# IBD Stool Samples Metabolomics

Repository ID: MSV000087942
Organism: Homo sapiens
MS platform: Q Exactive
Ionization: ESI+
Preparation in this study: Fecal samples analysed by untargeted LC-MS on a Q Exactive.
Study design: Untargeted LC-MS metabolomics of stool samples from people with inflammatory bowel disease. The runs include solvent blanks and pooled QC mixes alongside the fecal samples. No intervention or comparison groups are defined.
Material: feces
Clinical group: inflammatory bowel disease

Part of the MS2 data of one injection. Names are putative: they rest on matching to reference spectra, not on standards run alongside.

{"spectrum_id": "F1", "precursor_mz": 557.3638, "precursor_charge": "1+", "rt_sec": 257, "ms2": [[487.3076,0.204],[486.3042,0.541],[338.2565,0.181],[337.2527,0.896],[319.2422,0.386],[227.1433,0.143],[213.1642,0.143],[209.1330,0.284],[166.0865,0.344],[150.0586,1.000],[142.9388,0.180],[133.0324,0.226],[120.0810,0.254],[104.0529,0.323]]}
Level 3: C29H49NO6S | [M+NH4]+ | Met-CA or isomer | CSCCC(NC(=O)CCC(C)C1CCC2C3C(O)CC4CC(O)CCC4(C)C3CC(O)C12C)C(=O)O.
Fragment ions: 104.0529 = C4H10NS+; 133.0324 = C5H9O2S+; 150.0586 = C5H12NO2S+; 213.1642 = C16H21+; 227.1433 = C16H19O+; 319.2422 = C16H35N2O2S+; 337.2527 = C16H37N2O3S+; 486.3042 = C29H44NO3S+ (H9NO3 lost)

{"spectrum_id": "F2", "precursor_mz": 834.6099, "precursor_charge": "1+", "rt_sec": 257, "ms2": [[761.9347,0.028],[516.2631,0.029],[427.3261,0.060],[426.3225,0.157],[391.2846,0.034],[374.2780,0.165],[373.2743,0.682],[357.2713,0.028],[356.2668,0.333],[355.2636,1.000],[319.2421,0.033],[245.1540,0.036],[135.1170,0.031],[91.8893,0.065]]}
The ion is C48H84NO10+. Class: Steroids and steroid derivatives. Estimated probability 0.97.
Fragment ions: 355.2636 = C24H35O2+; 373.2743 = C24H37O3+; 426.3225 = C24H44NO5+

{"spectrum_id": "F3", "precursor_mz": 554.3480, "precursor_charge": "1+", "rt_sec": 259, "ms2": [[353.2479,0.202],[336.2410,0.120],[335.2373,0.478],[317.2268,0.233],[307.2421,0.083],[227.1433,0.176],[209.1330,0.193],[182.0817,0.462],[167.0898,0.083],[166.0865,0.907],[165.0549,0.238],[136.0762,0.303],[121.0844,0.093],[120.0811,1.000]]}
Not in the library, but it fragments like Phe-gMCA (CC(CCC(=O)NC(Cc1ccccc1)C(=O)O)C1CCC2C3C(O)C(O)C4CC(O)CCC4(C)C3CCC12C) offset by -2.0157 = -H2. Ion C33H48NO6+, neutral C33H47NO6. The scaffold is a hypothesis.
Fragment ions: 120.0811 = C8H10N+; 166.0865 = C9H12NO2+; 209.1330 = C16H17+; 227.1433 = C16H19O+; 307.2421 = C23H31+; 317.2268 = C24H29+; 335.2373 = C24H31O+; 353.2479 = C24H33O2+

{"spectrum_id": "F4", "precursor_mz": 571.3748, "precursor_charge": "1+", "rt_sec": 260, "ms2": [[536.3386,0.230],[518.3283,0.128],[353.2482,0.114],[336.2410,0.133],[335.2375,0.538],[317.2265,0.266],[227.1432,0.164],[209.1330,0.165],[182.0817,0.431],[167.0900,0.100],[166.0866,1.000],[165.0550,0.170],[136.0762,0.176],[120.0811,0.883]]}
C33H51N2O6+; most likely C33H47NO6 as [M+NH4]+. No structure assigned. Estimated probability 0.99.
Ranked candidates for C33H47NO6 [M+NH4]+: CC(CCC(=O)NC(Cc1ccccc1)C(=O)O)C1CCC2C3C(=O)CC4CC(O)CCC4(C)C3CC(O)C12C (in silico) (0.11); 7-oxotyrosinolithocholic acid, CC(CCC(=O)NC(Cc1ccc(O)cc1)C(=O)O)C1CCC2C3C(=O)CC4CC(O)CCC4(C)C3CCC12C (0.05); something else (0.84)
Fragment ions: 120.0811 = C8H10N+; 136.0762 = C8H10NO+; 165.0550 = C9H9O3+; 166.0866 = C9H12NO2+; 182.0817 = C9H12NO3+; 209.1330 = C16H17+; 227.1432 = C16H19O+; 317.2265 = C24H29+; 335.2375 = C24H31O+; 353.2482 = C24H33O2+; 518.3283 = C33H44NO4+ (2 H2O + NH3 lost); 536.3386 = C33H46NO5+ (H2O + NH3 lost)

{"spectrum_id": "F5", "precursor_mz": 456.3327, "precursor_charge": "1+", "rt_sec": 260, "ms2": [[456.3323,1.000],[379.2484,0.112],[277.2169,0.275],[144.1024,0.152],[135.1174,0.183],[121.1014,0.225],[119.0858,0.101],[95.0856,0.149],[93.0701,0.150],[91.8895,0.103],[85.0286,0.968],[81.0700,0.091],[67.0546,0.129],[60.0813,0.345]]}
Lipid: CAR 18:2;O2 (C25H45NO6, [M+H]+).
Fragment ions: 60.0813 = C3H10N+; 67.0546 = C5H7+; 81.0700 = C6H9+; 85.0286 = C4H5O2+; 93.0701 = C7H9+; 95.0856 = C7H11+; 119.0858 = C9H11+; 121.1014 = C9H13+; 135.1174 = C10H15+; 144.1024 = C7H14NO2+; 277.2169 = C18H29O2+; 379.2484 = C22H35O5+ (C3H11NO lost); 456.3323 = precursor

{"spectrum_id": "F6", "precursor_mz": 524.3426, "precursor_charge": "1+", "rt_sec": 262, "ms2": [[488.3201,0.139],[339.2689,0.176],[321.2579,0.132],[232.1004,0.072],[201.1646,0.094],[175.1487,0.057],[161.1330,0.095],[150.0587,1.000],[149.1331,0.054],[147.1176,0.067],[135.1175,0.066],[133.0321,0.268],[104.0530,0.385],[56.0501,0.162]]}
C29H50NO5S+; most likely C29H49NO5S as [M+H]+. No structure assigned. Class: Steroids and steroid derivatives. Estimated probability 0.92.
Ranked candidates for C29H49NO5S [M+H]+: Met-DCA, CSCCC(NC(=O)CCC(C)C1CCC2C3CCC4CC(O)CCC4(C)C3CC(O)C12C)C(=O)O (0.22); something else (0.78)
Fragment ions: 56.0501 = C3H6N+; 104.0530 = C4H10NS+; 133.0321 = C5H9O2S+; 135.1175 = C10H15+; 147.1176 = C11H15+; 149.1331 = C11H17+; 150.0587 = C5H12NO2S+; 161.1330 = C12H17+; 175.1487 = C13H19+; 201.1646 = C15H21+; 232.1004 = C10H18NO3S+; 339.2689 = C24H35O+; 488.3201 = C29H46NO3S+ (2 H2O lost)

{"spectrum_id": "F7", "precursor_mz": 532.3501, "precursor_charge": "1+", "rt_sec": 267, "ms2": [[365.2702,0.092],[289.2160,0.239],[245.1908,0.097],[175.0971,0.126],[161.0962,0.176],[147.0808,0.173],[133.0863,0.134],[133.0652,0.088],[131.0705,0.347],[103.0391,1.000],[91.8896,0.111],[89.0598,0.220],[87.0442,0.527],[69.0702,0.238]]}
C27H50NO9+; most likely C27H46O9 as [M+NH4]+. No structure assigned. Estimated probability 0.95.
Fragment ions: 69.0702 = C5H9+; 87.0442 = C4H7O2+; 89.0598 = C4H9O2+; 103.0391 = C4H7O3+; 131.0705 = C6H11O3+; 133.0652 = C9H9O+; 133.0863 = C6H13O3+; 147.0808 = C10H11O+; 161.0962 = C11H13O+; 175.0971 = C8H15O4+; 245.1908 = C17H25O+; 289.2160 = C19H29O2+; 365.2702 = C22H37O4+

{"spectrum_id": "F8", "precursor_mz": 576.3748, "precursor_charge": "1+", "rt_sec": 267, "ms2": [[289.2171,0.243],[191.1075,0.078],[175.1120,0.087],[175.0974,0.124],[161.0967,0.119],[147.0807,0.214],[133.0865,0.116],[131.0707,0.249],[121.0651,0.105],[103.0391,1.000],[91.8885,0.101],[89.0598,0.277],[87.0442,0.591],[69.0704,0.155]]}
C29H54NO10+; most likely C29H50O10 as [M+NH4]+. No structure assigned. Estimated probability 0.91.
Fragment ions: 69.0704 = C5H9+; 87.0442 = C4H7O2+; 89.0598 = C4H9O2+; 103.0391 = C4H7O3+; 121.0651 = C8H9O+; 131.0707 = C6H11O3+; 133.0865 = C6H13O3+; 147.0807 = C10H11O+; 161.0967 = C11H13O+; 175.0974 = C8H15O4+; 175.1120 = C12H15O+; 191.1075 = C12H15O2+; 289.2171 = C19H29O2+
